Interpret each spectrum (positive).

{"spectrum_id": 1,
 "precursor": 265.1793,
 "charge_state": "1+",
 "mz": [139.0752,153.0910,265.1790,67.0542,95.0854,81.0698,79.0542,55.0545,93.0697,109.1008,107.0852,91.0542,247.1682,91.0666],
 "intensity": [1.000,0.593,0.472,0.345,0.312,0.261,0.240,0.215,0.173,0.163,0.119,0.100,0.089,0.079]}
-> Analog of b-Caryophyllene oxide (C=C1CCC2OC2(C)CCC2C1CC2(C)C); mass difference +43.9898, +CO2. That gives C16H24O3 ([M+H]+). The scaffold is a hypothesis. Observed at 5.7 min.
Annotated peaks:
  55.0545: C4H7+
  67.0542: C5H7+ (loss of C11H18O3)
  79.0542: C6H7+ (loss of C10H18O3)
  81.0698: C6H9+ (loss of C10H16O3)
  91.0542: C7H7+ (loss of C9H18O3)
  93.0697: C7H9+ (loss of C9H16O3)
  95.0854: C7H11+ (loss of C9H14O3)
  107.0852: C8H11+ (loss of C8H14O3)
  109.1008: C8H13+ (loss of C8H12O3)
  139.0752: C8H11O2+ (loss of C8H14O)
  153.0910: C9H13O2+ (loss of C7H12O)
  247.1682: C16H23O2+ (loss of H2O)
  265.1790: precursor

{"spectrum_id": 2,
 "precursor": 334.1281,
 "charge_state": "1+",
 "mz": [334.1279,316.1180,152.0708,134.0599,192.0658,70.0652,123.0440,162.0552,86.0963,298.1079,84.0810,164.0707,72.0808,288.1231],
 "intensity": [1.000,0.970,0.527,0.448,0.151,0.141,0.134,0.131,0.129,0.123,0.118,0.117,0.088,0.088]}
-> Composition C17H20NO6+; not identified further. Confidence 0.98. Observed at 3.2 min.
Annotated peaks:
  70.0652: C4H8N+
  72.0808: C4H10N+
  84.0810: C5H10N+
  86.0963: C5H12N+
  123.0440: C7H7O2+
  134.0599: C8H8NO+
  152.0708: C8H10NO2+ (loss of C9H10O4)
  162.0552: C9H8NO2+ (loss of C8H12O4)
  164.0707: C9H10NO2+ (loss of C8H10O4)
  192.0658: C10H10NO3+ (loss of C7H10O3)
  288.1231: C16H18NO4+ (loss of CH2O2)
  298.1079: C17H16NO4+ (loss of 2 H2O)
  316.1180: C17H18NO5+ (loss of H2O)
  334.1279: precursor

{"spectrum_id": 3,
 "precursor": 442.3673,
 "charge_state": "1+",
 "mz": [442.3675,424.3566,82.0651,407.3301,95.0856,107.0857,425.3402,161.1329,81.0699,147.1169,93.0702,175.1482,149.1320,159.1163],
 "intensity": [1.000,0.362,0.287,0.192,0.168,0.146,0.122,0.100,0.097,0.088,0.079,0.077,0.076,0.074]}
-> Composition C29H48NO2+; not identified further. Confidence 1.00. Observed at 8.0 min.
Annotated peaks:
  81.0699: C6H9+
  82.0651: C5H8N+
  93.0702: C7H9+
  95.0856: C7H11+
  107.0857: C8H11+
  147.1169: C11H15+
  149.1320: C11H17+
  159.1163: C12H15+
  161.1329: C12H17+
  175.1482: C13H19+
  407.3301: C29H43O+ (loss of H2O + NH3)
  424.3566: C29H46NO+ (loss of H2O)
  425.3402: C29H45O2+ (loss of NH3)
  442.3675: precursor

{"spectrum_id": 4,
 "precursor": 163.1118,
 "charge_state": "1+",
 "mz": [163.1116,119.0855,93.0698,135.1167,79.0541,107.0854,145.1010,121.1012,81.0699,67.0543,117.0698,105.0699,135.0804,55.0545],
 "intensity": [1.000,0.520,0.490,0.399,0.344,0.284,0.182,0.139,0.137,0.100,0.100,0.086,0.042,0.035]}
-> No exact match. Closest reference: 3-(2-methylpropyl)-3a,4,5,6-tetrahydro-2-benzofuran-1(3h)-one, CC(C)CC1OC(=O)C2=CCCCC21 ([M+H-H2O]+ 177.1274), shifted by -14.0157 (-CH2). Ion formula C11H15O+. Treat the relationship as a lead only. Observed at 4.0 min.
Annotated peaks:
  55.0545: C4H7+ (loss of C7H8O)
  67.0543: C5H7+ (loss of C6H8O)
  79.0541: C6H7+ (loss of C5H8O)
  81.0699: C6H9+ (loss of C5H6O)
  93.0698: C7H9+ (loss of C4H6O)
  105.0699: C8H9+ (loss of C3H6O)
  107.0854: C8H11+ (loss of C3H4O)
  117.0698: C9H9+ (loss of C2H6O)
  119.0855: C9H11+ (loss of C2H4O)
  121.1012: C9H13+ (loss of C2H2O)
  135.0804: C9H11O+ (loss of C2H4)
  135.1167: C10H15+ (loss of CO)
  145.1010: C11H13+ (loss of H2O)
  163.1116: precursor

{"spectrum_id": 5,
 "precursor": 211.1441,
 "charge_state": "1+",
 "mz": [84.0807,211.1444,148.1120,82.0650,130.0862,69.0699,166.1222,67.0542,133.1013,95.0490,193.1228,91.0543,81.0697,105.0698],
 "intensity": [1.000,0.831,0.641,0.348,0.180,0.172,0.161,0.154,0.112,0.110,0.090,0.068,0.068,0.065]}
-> Composition C11H19N2O2+; not identified further. Class: Carboxylic acids and derivatives. Confidence 1.00. Observed at 3.8 min.
Annotated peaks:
  67.0542: C5H7+ (loss of C6H12N2O2)
  69.0699: C5H9+ (loss of C6H10N2O2)
  81.0697: C6H9+ (loss of C5H10N2O2)
  82.0650: C5H8N+ (loss of C6H11NO2)
  84.0807: C5H10N+ (loss of C6H9NO2)
  91.0543: C7H7+ (loss of C4H12N2O2)
  95.0490: C6H7O+ (loss of C5H12N2O)
  105.0698: C8H9+ (loss of C3H10N2O2)
  130.0862: C6H12NO2+ (loss of C5H7N)
  133.1013: C10H13+ (loss of CH6N2O2)
  148.1120: C10H14N+ (loss of CH5NO2)
  166.1222: C10H16NO+ (loss of CH3NO)
  211.1444: precursor
Chance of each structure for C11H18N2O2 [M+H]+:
  0.11 NC(CCCCNC1=CC=CC1)C(=O)O (in silico)
  0.06 NC(CCCCN1C=CC=CC1)C(=O)O (in silico)
  0.83 not listed

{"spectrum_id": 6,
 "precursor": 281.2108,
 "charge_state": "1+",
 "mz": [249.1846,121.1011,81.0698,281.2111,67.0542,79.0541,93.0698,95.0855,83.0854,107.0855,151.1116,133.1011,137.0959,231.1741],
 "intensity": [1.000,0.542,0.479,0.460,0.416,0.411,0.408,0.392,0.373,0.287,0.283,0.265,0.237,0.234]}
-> Composition C17H29O3+; not identified further. Confidence 1.00. Observed at 6.3 min.
Annotated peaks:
  67.0542: C5H7+
  79.0541: C6H7+
  81.0698: C6H9+
  83.0854: C6H11+ (loss of C11H18O3)
  93.0698: C7H9+ (loss of C10H20O3)
  95.0855: C7H11+ (loss of C10H18O3)
  107.0855: C8H11+ (loss of C9H18O3)
  121.1011: C9H13+ (loss of C8H16O3)
  133.1011: C10H13+ (loss of C7H16O3)
  137.0959: C9H13O+ (loss of C8H16O2)
  151.1116: C10H15O+ (loss of C7H14O2)
  231.1741: C16H23O+ (loss of CH6O2)
  249.1846: C16H25O2+ (loss of CH4O)
  281.2111: precursor

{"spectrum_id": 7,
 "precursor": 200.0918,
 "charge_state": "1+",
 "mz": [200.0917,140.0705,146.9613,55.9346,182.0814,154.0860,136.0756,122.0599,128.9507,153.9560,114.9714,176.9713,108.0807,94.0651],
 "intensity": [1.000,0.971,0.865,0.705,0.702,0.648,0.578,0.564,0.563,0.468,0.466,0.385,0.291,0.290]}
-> Composition C9H14NO4+; not identified further. Confidence 0.99. Observed at 1.8 min.
Annotated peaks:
  94.0651: C6H8N+ (loss of C3H6O4)
  108.0807: C7H10N+ (loss of C2H4O4)
  122.0599: C7H8NO+ (loss of C2H6O3)
  136.0756: C8H10NO+ (loss of CH2O2 + H2O)
  140.0705: C7H10NO2+ (loss of C2H4O2)
  154.0860: C8H12NO2+ (loss of CH2O2)
  182.0814: C9H12NO3+ (loss of H2O)
  200.0917: precursor

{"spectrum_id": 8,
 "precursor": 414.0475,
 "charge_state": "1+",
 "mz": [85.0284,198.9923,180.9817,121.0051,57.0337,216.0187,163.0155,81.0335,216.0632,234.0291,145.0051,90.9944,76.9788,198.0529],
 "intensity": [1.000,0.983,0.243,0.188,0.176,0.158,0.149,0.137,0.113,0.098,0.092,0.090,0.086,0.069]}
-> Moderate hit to Sucralose, OCC1OC(OC2(CCl)OC(CCl)C(O)C2O)C(O)C(O)C1Cl; C12H19Cl3O8 as [M+NH4]+. The formula is firmer than the structure. Class: Organooxygen compounds. Observed at 3.8 min.
Annotated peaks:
  85.0284: C4H5O2+
  90.9944: C3H4ClO+
  121.0051: C4H6ClO2+
  145.0051: C6H6ClO2+
  163.0155: C6H8ClO3+
  180.9817: C6H7Cl2O2+
  198.0529: C6H13ClNO4+
  198.9923: C6H9Cl2O3+
  216.0187: C6H12Cl2NO3+ (loss of C6H11ClO5)
  216.0632: C6H15ClNO5+ (loss of C6H8Cl2O3)
  234.0291: C6H14Cl2NO4+ (loss of C6H9ClO4)

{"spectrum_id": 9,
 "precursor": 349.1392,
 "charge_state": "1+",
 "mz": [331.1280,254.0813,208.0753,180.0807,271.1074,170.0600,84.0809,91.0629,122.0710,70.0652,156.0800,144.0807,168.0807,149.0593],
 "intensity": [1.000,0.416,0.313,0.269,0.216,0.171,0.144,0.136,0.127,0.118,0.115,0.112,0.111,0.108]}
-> Ion C17H21N2O6+, likely [M+H]+ of C17H20N2O6; structure open. Confidence 0.87. Observed at 3.7 min.
Annotated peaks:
  70.0652: C4H8N+
  84.0809: C5H10N+
  144.0807: C10H10N+
  149.0593: C9H9O2+
  156.0800: C11H10N+ (loss of C6H11NO6)
  168.0807: C12H10N+ (loss of C5H11NO6)
  170.0600: C11H8NO+ (loss of C6H13NO5)
  180.0807: C13H10N+ (loss of C4H11NO6)
  208.0753: C14H10NO+ (loss of C3H11NO5)
  254.0813: C15H12NO3+ (loss of C2H9NO3)
  271.1074: C15H15N2O3+ (loss of C2H6O3)
  331.1280: C17H19N2O5+ (loss of H2O)

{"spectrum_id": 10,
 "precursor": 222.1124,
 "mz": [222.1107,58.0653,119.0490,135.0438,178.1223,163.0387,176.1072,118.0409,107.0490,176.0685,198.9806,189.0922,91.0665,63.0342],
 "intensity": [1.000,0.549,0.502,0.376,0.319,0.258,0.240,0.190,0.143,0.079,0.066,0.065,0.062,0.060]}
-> Unknown. Observed at 2.5 min.

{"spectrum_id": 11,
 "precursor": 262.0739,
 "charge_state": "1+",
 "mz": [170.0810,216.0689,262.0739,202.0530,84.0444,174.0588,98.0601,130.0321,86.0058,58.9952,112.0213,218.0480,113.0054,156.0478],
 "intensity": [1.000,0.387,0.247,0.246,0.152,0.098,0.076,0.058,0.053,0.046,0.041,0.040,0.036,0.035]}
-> Composition C10H16NO5S+; not identified further. Class: Carboxylic acids and derivatives. Confidence 0.97. Observed at 4.7 min.
Annotated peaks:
  58.9952: C2H3S+
  84.0444: C4H6NO+ (loss of C6H10O4S)
  86.0058: C3H4NS+ (loss of C7H12O5)
  98.0601: C5H8NO+ (loss of C5H8O4S)
  112.0213: C5H6NS+ (loss of C5H10O5)
  130.0321: C5H8NOS+ (loss of C5H8O4)
  170.0810: C8H12NO3+ (loss of C2H4O2S)
  174.0588: C7H12NO2S+ (loss of C3H4O3)
  202.0530: C8H12NO3S+ (loss of C2H4O2)
  216.0689: C9H14NO3S+ (loss of CH2O2)
  262.0739: precursor
Chance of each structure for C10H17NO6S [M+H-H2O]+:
  0.06 O=C(O)CCCC(NC(CCS)C(=O)O)C(=O)O
  0.04 CSCCC(NC(CCC(=O)O)C(=O)O)C(=O)O
  0.90 not listed

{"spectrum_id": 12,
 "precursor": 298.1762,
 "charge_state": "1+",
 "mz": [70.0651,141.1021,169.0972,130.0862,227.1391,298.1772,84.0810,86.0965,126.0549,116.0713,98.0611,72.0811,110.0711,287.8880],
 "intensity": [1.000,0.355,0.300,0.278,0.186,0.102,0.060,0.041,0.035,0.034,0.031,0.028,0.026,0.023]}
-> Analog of alanylprolyllysine (CC(N)C(=O)N1CCCC1C(=O)NC(CCCCN)C(=O)O); mass difference -17.0265, -H3N. That gives C14H24N3O4+. The formula is firmer than the structure. Observed at 3.2 min.
Annotated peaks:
  70.0651: C4H8N+
  84.0810: C5H10N+
  116.0713: C5H10NO2+ (loss of C9H14N2O2)
  126.0549: C6H8NO2+ (loss of C8H16N2O2)
  130.0862: C6H12NO2+ (loss of C8H12N2O2)
  141.1021: C7H13N2O+ (loss of C7H11NO3)
  169.0972: C8H13N2O2+ (loss of C6H11NO2)
  227.1391: C11H19N2O3+ (loss of C3H5NO)
  298.1772: precursor

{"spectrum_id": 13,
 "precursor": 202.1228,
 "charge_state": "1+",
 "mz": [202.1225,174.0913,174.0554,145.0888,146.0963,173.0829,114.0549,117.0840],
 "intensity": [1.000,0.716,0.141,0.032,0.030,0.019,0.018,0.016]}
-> Composition C13H16NO+; not identified further. Confidence 0.99. Observed at 4.2 min.
Annotated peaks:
  146.0963: C10H12N+ (loss of C3H4O)
  174.0913: C11H12NO+ (loss of C2H4)
  202.1225: precursor
Chance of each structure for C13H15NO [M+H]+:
  0.22 6-ethoxy-2,4-dimethylquinoline, CCOc1ccc2nc(C)cc(C)c2c1
  0.78 not listed

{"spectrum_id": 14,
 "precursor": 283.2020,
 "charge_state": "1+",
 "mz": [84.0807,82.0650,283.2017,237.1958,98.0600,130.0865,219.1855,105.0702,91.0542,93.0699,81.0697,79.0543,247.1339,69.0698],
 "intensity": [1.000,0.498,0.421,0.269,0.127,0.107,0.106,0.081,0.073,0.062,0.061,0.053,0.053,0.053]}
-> Composition C15H27N2O3+; not identified further. Class: Carboxylic acids and derivatives. Confidence 0.96. Observed at 4.3 min.
Annotated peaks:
  69.0698: C5H9+
  79.0543: C6H7+
  81.0697: C6H9+
  82.0650: C5H8N+
  84.0807: C5H10N+ (loss of C10H17NO3)
  91.0542: C7H7+ (loss of C8H20N2O3)
  93.0699: C7H9+ (loss of C8H18N2O3)
  98.0600: C5H8NO+ (loss of C10H19NO2)
  105.0702: C8H9+ (loss of C7H18N2O3)
  130.0865: C6H12NO2+ (loss of C9H15NO)
  219.1855: C14H23N2+ (loss of CH2O2 + H2O)
  237.1958: C14H25N2O+ (loss of CH2O2)
  283.2017: precursor

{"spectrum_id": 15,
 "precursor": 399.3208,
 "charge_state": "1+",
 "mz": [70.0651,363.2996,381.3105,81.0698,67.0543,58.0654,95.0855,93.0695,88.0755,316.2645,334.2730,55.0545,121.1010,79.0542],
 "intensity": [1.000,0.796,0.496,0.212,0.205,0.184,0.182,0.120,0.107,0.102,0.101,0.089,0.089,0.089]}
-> Ion C22H43N2O4+, likely [M+H]+ of C22H42N2O4; structure open. Confidence 0.91. Observed at 5.6 min.
Annotated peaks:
  55.0545: C4H7+
  58.0654: C3H8N+
  67.0543: C5H7+
  70.0651: C4H8N+
  79.0542: C6H7+
  81.0698: C6H9+
  88.0755: C4H10NO+
  93.0695: C7H9+
  95.0855: C7H11+
  121.1010: C9H13+
  316.2645: C21H34NO+ (loss of CH9NO3)
  334.2730: C21H36NO2+ (loss of CH7NO2)
  363.2996: C22H39N2O2+ (loss of 2 H2O)
  381.3105: C22H41N2O3+ (loss of H2O)

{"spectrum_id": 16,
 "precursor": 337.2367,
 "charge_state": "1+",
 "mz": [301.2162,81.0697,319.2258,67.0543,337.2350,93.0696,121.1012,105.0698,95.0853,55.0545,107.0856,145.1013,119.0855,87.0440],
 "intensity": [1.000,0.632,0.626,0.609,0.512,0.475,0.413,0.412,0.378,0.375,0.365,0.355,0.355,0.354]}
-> Formula C20H32O4, ion [M+H]+. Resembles PGB1 (CCCCCC(O)C=CC1=C(CCCCCCC(=O)O)C(=O)CC1) but not peak for peak; possibly an isomer. Belongs to Lipids and lipid-like molecules > Fatty Acyls. Observed at 5.6 min.
Annotated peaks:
  55.0545: C4H7+
  67.0543: C5H7+
  81.0697: C6H9+
  87.0440: C4H7O2+
  93.0696: C7H9+
  95.0853: C7H11+
  105.0698: C8H9+
  107.0856: C8H11+
  119.0855: C9H11+
  121.1012: C9H13+
  145.1013: C11H13+ (loss of C9H20O4)
  301.2162: C20H29O2+ (loss of 2 H2O)
  319.2258: C20H31O3+ (loss of H2O)
  337.2350: precursor

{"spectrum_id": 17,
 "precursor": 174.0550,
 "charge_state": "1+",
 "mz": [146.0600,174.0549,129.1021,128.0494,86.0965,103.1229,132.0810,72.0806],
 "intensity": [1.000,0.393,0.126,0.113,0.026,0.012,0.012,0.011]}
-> Ion C10H8NO2+, likely [M+H]+ of C10H7NO2; structure open. Confidence 0.97. Observed at 3.4 min.
Annotated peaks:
  128.0494: C9H6N+ (loss of CH2O2)
  146.0600: C9H8NO+ (loss of CO)
  174.0549: precursor
Chance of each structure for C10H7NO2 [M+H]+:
  0.06 N-Phenylmaleimide, O=C1C=CC(=O)N1c1ccccc1
  0.05 2-quinolinecarboxylic acid, O=C(O)c1ccc2ccccc2n1
  0.89 not listed

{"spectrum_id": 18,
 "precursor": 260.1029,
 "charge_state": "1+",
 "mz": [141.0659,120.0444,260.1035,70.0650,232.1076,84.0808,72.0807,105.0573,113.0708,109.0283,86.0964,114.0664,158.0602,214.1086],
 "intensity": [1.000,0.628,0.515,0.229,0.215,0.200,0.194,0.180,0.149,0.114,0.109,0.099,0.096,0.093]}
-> Ion C13H14N3O3+; neutral C13H13N3O3, RDBE 9; structure open. Observed at 3.2 min.
Annotated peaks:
  70.0650: C4H8N+ (loss of C9H6N2O3)
  84.0808: C5H10N+ (loss of C8H4N2O3)
  105.0573: C7H7N+•
  109.0283: C6H5O2+ (loss of C7H9N3O)
  113.0708: C5H9N2O+ (loss of C8H5NO2)
  114.0664: C4H8N3O+ (loss of C9H6O2)
  120.0444: C7H6NO+ (loss of C6H8N2O2)
  141.0659: C6H9N2O2+ (loss of C7H5NO)
  158.0602: C10H8NO+ (loss of C3H6N2O2)
  232.1076: C12H14N3O2+ (loss of CO)
  260.1035: precursor

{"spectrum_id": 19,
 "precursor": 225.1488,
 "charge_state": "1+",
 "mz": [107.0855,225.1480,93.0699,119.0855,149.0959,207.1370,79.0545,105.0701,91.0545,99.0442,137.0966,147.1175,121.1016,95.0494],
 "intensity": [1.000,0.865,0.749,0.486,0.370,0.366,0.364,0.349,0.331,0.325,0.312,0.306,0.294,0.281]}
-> Composition C13H21O3+; not identified further. Confidence 1.00. Observed at 3.5 min.
Annotated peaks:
  79.0545: C6H7+ (loss of C7H14O3)
  91.0545: C7H7+ (loss of C6H14O3)
  93.0699: C7H9+ (loss of C6H12O3)
  95.0494: C6H7O+ (loss of C7H14O2)
  99.0442: C5H7O2+ (loss of C8H14O)
  105.0701: C8H9+ (loss of C5H12O3)
  107.0855: C8H11+ (loss of C5H10O3)
  119.0855: C9H11+ (loss of C4H10O3)
  121.1016: C9H13+ (loss of C4H8O3)
  137.0966: C9H13O+ (loss of C4H8O2)
  147.1175: C11H15+ (loss of C2H6O3)
  149.0959: C10H13O+ (loss of C3H8O2)
  207.1370: C13H19O2+ (loss of H2O)
  225.1480: precursor

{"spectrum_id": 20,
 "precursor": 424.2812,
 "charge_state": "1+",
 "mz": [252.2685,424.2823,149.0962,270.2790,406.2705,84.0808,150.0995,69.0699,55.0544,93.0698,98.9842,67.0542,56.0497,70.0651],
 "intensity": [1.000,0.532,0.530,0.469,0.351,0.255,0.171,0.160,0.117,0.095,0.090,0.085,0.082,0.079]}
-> Ion C20H43NO6P+, likely [M+H]+ of C20H42NO6P; structure open. Class: Glycerophospholipids. Confidence 0.83. Observed at 7.4 min.
Annotated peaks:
  55.0544: C4H7+
  56.0497: C3H6N+
  67.0542: C5H7+
  69.0699: C5H9+
  70.0651: C4H8N+
  84.0808: C5H10N+
  93.0698: C7H9+
  98.9842: H4O4P+
  149.0962: C10H13O+
  252.2685: C17H34N+ (loss of C3H9O6P)
  270.2790: C17H36NO+ (loss of C3H7O5P)
  406.2705: C20H41NO5P+ (loss of H2O)
  424.2823: precursor

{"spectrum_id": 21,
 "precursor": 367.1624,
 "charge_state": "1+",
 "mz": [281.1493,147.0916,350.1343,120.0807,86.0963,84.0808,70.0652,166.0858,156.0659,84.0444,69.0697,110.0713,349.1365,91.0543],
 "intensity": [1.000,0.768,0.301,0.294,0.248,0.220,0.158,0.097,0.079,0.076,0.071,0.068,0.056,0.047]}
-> Composition C16H28KN2O5+; not identified further. This ion alone may not settle the call. Confidence 0.92. Observed at 3.6 min.
Annotated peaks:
  69.0697: C5H9+
  70.0652: C4H8N+
  84.0444: C4H6NO+
  84.0808: C5H10N+
  86.0963: C5H12N+
  91.0543: C7H7+
  120.0807: C8H10N+
  147.0916: C9H11N2+
  156.0659: C7H10NO3+
  166.0858: C9H12NO2+
  281.1493: C14H21N2O4+ (loss of C2H7KO)

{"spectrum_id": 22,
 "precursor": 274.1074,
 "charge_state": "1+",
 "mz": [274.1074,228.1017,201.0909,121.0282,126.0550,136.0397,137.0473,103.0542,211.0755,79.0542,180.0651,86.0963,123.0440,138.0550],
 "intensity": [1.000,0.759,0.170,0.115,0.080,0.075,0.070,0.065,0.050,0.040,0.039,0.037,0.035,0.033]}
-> Ion C15H16NO4+, likely [M+H]+ of C15H15NO4; structure open. Class: Carboxylic acids and derivatives. Confidence 0.97. Observed at 4.0 min.
Annotated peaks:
  79.0542: C6H7+ (loss of C9H9NO4)
  103.0542: C8H7+ (loss of C7H9NO4)
  121.0282: C7H5O2+ (loss of C8H11NO2)
  123.0440: C7H7O2+ (loss of C8H9NO2)
  126.0550: C6H8NO2+ (loss of C9H8O2)
  136.0397: C7H6NO2+ (loss of C8H10O2)
  138.0550: C7H8NO2+ (loss of C8H8O2)
  180.0651: C9H10NO3+ (loss of C6H6O)
  201.0909: C13H13O2+ (loss of C2H3NO2)
  211.0755: C14H11O2+ (loss of CH5NO2)
  228.1017: C14H14NO2+ (loss of CH2O2)
  274.1074: precursor

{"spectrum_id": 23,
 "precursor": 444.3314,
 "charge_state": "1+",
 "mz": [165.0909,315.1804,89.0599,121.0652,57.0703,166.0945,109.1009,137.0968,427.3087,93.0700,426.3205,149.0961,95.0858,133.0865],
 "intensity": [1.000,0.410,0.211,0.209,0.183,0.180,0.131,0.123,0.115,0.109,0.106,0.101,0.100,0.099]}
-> Composition C24H46NO6+; not identified further. Confidence 0.99. Observed at 7.7 min.
Annotated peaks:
  57.0703: C4H9+
  93.0700: C7H9+
  95.0858: C7H11+
  109.1009: C8H13+
  121.0652: C8H9O+
  137.0968: C9H13O+
  149.0961: C10H13O+
  165.0909: C10H13O2+
  315.1804: C16H27O6+ (loss of C8H19N)
  426.3205: C24H44NO5+ (loss of H2O)

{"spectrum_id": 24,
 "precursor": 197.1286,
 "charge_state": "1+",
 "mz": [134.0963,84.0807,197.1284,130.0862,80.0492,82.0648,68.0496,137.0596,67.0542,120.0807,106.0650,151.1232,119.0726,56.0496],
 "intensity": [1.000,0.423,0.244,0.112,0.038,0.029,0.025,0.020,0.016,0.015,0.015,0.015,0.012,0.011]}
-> Composition C10H17N2O2+; not identified further. Class: Carboxylic acids and derivatives. Confidence 0.97. Observed at 3.4 min.
Annotated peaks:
  84.0807: C5H10N+ (loss of C5H7NO2)
  130.0862: C6H12NO2+ (loss of C4H5N)
  134.0963: C9H12N+ (loss of CH5NO2)
  197.1284: precursor

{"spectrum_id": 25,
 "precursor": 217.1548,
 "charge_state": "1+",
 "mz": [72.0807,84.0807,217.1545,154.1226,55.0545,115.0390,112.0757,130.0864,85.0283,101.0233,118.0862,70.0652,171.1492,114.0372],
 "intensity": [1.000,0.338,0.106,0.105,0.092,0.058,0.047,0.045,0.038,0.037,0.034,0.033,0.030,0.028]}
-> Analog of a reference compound (CCC=CCCCNCC(=O)NC(C(=O)O)C(C)C); mass difference -54.0470, -C4H6. Formula C10H20N2O3, [M+H]+. The scaffold is a hypothesis. Observed at 1.3 min.
Annotated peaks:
  55.0545: C4H7+ (loss of C6H14N2O3)
  70.0652: C4H8N+ (loss of C6H13NO3)
  72.0807: C4H10N+ (loss of C6H11NO3)
  84.0807: C5H10N+ (loss of C5H11NO3)
  118.0862: C5H12NO2+ (loss of C5H9NO)
  171.1492: C9H19N2O+ (loss of CH2O2)
  217.1545: precursor

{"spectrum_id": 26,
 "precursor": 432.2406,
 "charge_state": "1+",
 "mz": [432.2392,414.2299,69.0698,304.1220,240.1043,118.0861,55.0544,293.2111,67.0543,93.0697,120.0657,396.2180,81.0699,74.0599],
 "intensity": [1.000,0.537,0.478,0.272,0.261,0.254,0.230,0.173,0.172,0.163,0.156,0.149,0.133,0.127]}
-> Best ion formula, uncertain: C21H38NO6S+. Confidence 0.73. Observed at 5.1 min.
Annotated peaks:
  55.0544: C4H7+
  67.0543: C5H7+
  69.0698: C5H9+
  74.0599: C3H8NO+
  81.0699: C6H9+
  93.0697: C7H9+
  118.0861: C5H12NO2+
  120.0657: C4H10NO3+
  240.1043: C12H18NO2S+ (loss of C9H20O4)
  293.2111: C18H29O3+ (loss of C3H9NO3S)
  304.1220: C13H22NO5S+ (loss of C8H16O)
  414.2299: C21H36NO5S+ (loss of H2O)
  432.2392: precursor

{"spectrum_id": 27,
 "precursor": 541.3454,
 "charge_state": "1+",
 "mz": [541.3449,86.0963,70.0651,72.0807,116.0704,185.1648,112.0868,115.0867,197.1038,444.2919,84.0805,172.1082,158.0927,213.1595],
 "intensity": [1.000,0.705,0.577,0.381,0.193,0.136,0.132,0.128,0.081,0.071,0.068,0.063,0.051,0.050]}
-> Ion C24H45N8O6+, likely [M+H]+ of C24H44N8O6; structure open. Class: Polypeptides. Confidence 0.99. Observed at 3.1 min.
Annotated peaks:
  70.0651: C4H8N+
  72.0807: C4H10N+
  84.0805: C5H10N+
  86.0963: C5H12N+
  112.0868: C5H10N3+
  115.0867: C5H11N2O+
  116.0704: C5H10NO2+
  158.0927: C6H12N3O2+
  172.1082: C7H14N3O2+
  185.1648: C10H21N2O+
  197.1038: C8H13N4O2+
  213.1595: C11H21N2O2+
  444.2919: C19H38N7O5+ (loss of C5H7NO)
  541.3449: precursor

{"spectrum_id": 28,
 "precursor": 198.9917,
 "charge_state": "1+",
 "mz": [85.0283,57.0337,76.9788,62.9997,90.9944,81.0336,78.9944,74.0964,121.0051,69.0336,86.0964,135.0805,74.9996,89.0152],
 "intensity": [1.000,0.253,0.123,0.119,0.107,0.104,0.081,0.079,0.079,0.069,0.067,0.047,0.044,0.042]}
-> Composition C6H9Cl2O3+; not identified further. This ion alone may not settle the call. Confidence 0.91. Observed at 3.9 min.
Annotated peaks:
  57.0337: C3H5O+ (loss of C3H4Cl2O2)
  62.9997: C2H4Cl+ (loss of C4H5ClO3)
  69.0336: C4H5O+ (loss of C2H4Cl2O2)
  74.9996: C3H4Cl+ (loss of C3H5ClO3)
  76.9788: C2H2ClO+ (loss of C4H7ClO2)
  78.9944: C2H4ClO+ (loss of C4H5ClO2)
  81.0336: C5H5O+ (loss of CH4Cl2O2)
  85.0283: C4H5O2+ (loss of C2H4Cl2O)
  89.0152: C4H6Cl+ (loss of C2H3ClO3)
  90.9944: C3H4ClO+ (loss of C3H5ClO2)
  121.0051: C4H6ClO2+ (loss of C2H3ClO)

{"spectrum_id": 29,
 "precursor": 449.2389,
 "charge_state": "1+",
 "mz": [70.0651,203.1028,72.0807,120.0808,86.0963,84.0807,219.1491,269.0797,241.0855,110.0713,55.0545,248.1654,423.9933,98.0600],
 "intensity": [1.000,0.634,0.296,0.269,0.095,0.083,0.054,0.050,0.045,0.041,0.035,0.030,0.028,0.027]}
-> Ion C22H33N4O6+, likely [M+H]+ of C22H32N4O6; structure open. Class: Polypeptides. Confidence 0.98. Observed at 3.7 min.
Annotated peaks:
  70.0651: C4H8N+
  72.0807: C4H10N+
  84.0807: C5H10N+
  86.0963: C5H12N+
  110.0713: C5H8N3+
  120.0808: C8H10N+
  203.1028: C8H15N2O4+
  219.1491: C13H19N2O+
  241.0855: C15H13O3+
Chance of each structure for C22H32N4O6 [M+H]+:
  0.21 CC(C)C(N)C(=O)NC(Cc1ccccc1)C(=O)N1CCCC1C(=O)NC(CO)C(=O)O (in silico)
  0.79 not listed

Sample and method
Species: Mus musculus
Instrument: Q Exactive
Extract: 70% methanol
Material: cecum
Study: BAAT knockout mouse metabolome
Keywords: Mouse, bile acid, BAAT
Repository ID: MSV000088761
